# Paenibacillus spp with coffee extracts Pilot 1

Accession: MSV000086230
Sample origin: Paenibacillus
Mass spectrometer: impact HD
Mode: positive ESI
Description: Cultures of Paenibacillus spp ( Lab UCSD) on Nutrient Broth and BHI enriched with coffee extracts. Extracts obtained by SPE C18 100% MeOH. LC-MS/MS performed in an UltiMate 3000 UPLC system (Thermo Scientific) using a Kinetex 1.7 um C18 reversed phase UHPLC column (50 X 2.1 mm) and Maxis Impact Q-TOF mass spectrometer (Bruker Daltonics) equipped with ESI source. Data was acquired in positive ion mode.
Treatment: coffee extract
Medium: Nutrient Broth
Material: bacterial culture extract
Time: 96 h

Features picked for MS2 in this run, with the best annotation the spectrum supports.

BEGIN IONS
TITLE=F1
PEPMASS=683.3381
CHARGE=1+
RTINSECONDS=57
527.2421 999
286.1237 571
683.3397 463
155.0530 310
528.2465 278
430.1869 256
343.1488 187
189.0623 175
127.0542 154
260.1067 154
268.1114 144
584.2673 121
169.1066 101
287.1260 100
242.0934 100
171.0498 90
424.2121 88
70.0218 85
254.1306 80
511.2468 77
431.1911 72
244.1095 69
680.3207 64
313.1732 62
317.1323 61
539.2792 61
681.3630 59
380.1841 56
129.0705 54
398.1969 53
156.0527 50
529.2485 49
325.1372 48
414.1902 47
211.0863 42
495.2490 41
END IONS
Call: Formula C36H40F2N10O2 ([M+H]+), rings plus double bonds: 21. No structure assigned.
Fragment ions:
  m/z 127.0542 C10H7+
  m/z 242.0934 C13H12N3O2+
  m/z 254.1306 C12H17FN3O2+
  m/z 313.1732 C16H23F2N2O2+
  m/z 325.1372 C24H18F+
  m/z 380.1841 C19H22N7O2+
  m/z 424.2121 C26H26N5O+
  m/z 683.3397 C36H41F2N10O2+ (precursor)

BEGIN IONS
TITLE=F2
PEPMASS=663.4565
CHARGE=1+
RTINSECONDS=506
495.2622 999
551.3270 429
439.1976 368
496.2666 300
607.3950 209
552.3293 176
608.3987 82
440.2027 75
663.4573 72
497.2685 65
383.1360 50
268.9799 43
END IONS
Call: C42H64O4P+ fits the precursor and fragments; [M+H]+ of C42H63O4P. Structure not assigned.
Fragment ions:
  m/z 551.3270 C34H48O4P+ loss of C8H16
  m/z 663.4573 C42H64O4P+ (precursor)
